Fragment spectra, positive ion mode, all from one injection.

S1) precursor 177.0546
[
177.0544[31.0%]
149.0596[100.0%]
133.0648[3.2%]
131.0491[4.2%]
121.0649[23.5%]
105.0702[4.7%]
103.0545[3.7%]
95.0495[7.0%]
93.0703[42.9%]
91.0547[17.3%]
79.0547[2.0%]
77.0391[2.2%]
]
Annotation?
Composition C10H9O3+; not identified further. Observed at 4.2 min.

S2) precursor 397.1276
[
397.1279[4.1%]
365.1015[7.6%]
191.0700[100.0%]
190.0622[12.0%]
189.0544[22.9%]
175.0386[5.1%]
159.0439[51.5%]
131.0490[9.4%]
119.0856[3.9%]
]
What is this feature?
Composition C22H21O7+; not identified further. Observed at 4.4 min.

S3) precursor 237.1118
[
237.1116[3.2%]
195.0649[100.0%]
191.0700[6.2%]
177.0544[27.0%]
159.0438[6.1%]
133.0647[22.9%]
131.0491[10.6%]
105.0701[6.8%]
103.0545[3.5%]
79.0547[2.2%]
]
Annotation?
Likely formula C13H16O4 ([M+H]+, ion C13H17O4+). Observed at 4.3 min.

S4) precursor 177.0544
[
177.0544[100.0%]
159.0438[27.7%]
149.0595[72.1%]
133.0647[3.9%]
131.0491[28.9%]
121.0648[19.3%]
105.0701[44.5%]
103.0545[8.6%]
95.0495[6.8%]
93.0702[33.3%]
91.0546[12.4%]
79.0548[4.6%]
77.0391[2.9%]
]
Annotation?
Composition C10H9O3+; not identified further. Observed at 4.4 min.

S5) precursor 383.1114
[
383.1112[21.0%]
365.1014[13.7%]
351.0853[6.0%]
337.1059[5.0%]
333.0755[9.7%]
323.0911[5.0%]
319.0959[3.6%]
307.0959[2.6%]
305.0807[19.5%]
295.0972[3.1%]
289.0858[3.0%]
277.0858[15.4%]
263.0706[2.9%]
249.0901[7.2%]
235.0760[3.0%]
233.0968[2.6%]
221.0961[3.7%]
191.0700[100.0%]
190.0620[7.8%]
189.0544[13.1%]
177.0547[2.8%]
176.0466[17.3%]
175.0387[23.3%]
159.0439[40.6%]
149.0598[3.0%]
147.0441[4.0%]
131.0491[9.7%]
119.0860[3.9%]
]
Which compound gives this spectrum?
Composition C21H19O7+; not identified further. Observed at 4.4 min.

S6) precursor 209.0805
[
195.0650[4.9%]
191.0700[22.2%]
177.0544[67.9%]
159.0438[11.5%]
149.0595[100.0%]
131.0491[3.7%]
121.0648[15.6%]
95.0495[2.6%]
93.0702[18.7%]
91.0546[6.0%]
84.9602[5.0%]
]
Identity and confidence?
Composition C11H13O4+; not identified further. Observed at 4.3 min.

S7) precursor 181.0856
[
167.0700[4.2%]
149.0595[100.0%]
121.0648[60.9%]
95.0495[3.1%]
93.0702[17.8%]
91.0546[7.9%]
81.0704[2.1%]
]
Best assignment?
Composition C10H13O3+; not identified further. Observed at 4.4 min.

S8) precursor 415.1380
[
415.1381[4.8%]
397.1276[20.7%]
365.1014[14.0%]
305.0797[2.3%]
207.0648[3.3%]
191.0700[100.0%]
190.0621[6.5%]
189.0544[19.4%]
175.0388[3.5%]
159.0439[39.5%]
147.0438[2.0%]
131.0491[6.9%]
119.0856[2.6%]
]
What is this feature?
Composition C22H23O8+; not identified further. Observed at 4.4 min.

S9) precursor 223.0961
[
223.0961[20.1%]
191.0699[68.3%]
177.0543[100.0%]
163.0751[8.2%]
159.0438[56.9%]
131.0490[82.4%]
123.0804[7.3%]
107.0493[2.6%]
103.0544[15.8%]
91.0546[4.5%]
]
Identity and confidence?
Composition C12H15O4+; not identified further. Observed at 4.4 min.

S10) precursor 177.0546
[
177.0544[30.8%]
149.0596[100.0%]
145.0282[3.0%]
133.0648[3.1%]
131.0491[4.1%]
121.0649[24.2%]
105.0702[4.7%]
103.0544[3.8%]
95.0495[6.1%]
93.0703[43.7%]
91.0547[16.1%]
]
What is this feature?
Composition C10H9O3+; not identified further. Observed at 4.3 min.

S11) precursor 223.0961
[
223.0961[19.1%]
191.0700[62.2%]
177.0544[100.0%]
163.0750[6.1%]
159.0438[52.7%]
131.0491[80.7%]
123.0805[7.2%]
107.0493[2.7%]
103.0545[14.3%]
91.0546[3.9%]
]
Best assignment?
Composition C12H15O4+; not identified further. Observed at 4.3 min.

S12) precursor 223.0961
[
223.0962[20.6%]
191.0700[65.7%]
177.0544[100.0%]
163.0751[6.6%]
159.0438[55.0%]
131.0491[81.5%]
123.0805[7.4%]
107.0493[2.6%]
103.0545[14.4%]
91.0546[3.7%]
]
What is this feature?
Likely formula C12H14O4 ([M+H]+, ion C12H15O4+). Observed at 4.2 min.
Possible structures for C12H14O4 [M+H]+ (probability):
- dimethyl 2-benzylpropanedioate, COC(=O)C(Cc1ccccc1)C(=O)OC, p=0.06
- dimethyl 3,3a,6,6a-tetrahydropentalene-1,4-dicarboxylate, COC(=O)C1=CCC2C(C(=O)OC)=CCC12, p=0.04
- something else, p=0.90

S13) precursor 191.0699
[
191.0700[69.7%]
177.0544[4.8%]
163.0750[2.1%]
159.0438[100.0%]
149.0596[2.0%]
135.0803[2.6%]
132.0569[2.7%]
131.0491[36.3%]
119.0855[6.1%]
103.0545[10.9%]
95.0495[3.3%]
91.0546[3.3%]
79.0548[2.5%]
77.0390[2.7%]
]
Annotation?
Composition C11H11O3+; not identified further. Observed at 4.3 min.

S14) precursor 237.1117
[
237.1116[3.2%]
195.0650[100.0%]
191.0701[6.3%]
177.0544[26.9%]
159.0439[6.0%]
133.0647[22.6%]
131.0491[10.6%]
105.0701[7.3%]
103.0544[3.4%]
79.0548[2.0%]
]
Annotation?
Likely formula C13H16O4 ([M+H]+, ion C13H17O4+). Observed at 4.2 min.

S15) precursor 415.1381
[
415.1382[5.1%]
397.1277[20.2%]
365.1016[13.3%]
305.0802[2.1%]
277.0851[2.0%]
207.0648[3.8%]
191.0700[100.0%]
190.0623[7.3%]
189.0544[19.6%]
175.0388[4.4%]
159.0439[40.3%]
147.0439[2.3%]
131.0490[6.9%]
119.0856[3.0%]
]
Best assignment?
Composition C22H23O8+; not identified further. Observed at 4.3 min.

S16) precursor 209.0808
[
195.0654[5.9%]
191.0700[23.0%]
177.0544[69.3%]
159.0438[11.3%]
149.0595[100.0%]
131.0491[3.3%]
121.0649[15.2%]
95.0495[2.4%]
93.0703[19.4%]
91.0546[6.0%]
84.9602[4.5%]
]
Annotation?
Composition C11H13O4+; not identified further. Observed at 4.4 min.

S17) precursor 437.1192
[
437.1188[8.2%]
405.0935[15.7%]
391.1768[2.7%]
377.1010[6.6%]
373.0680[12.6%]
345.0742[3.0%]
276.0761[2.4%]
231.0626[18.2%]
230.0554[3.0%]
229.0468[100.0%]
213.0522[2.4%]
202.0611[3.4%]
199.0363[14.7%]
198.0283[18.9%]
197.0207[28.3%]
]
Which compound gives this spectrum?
Likely formula C22H22O8 ([M+Na]+, ion C22H22NaO8+). Observed at 4.4 min.

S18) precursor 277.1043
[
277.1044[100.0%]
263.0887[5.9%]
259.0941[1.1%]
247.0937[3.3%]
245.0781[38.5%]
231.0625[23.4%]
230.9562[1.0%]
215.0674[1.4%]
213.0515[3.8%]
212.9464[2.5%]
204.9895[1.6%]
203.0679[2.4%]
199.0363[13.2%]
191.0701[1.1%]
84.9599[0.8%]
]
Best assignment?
Likely formula C13H18O5 ([M+Na]+, ion C13H18NaO5+). Likely class: Prenol lipids. Observed at 4.4 min.
Possible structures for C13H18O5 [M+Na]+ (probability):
- CCOC1OC=C(C(=O)OC)C2CC=C(CO)C12, p=0.38
- CCOC(=O)C=CC1=CC(OC)C(O)(OC)C=C1, p=0.04
- C=C1CCC2(OCC)C(=O)C(OC)=C(OC)C12O, p=0.03
- something else, p=0.55

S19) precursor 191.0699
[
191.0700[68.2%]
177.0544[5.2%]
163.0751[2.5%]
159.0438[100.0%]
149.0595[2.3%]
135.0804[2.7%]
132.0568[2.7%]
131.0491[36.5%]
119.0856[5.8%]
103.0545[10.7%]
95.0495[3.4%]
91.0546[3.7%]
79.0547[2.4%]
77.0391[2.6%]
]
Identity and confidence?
Composition C11H11O3+; not identified further. Observed at 4.4 min.

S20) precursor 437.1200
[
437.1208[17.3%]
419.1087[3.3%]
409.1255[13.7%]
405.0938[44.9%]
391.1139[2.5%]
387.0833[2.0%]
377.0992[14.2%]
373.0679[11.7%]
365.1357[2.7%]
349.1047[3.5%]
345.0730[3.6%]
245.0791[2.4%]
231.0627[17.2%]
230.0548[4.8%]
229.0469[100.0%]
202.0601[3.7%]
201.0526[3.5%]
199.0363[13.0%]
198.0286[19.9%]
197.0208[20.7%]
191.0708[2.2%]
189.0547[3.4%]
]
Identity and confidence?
Likely formula C22H22O8 ([M+Na]+, ion C22H22NaO8+). Observed at 4.5 min.

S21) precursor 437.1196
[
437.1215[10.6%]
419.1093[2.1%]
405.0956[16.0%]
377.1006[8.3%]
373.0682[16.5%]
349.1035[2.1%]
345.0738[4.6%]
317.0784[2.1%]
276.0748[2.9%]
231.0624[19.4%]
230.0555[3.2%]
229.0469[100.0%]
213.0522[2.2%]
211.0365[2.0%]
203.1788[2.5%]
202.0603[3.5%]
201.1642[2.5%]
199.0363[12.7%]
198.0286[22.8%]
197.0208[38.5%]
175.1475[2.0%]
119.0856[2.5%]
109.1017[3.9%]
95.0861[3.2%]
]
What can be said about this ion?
Likely formula C22H22O8 ([M+Na]+, ion C22H22NaO8+). Observed at 4.3 min.

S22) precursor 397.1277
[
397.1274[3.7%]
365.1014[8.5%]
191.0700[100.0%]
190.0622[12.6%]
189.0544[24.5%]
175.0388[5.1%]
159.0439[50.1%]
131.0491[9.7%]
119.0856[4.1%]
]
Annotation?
Composition C22H21O7+; not identified further. Observed at 4.3 min.

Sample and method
Species: Stachytarpheta cayennensis
MS platform: Q Exactive
Material: plant
Extract: methanol-water (4:1)
Latitude and longitude as deposited: 21.59 N, 157.96 W
Method: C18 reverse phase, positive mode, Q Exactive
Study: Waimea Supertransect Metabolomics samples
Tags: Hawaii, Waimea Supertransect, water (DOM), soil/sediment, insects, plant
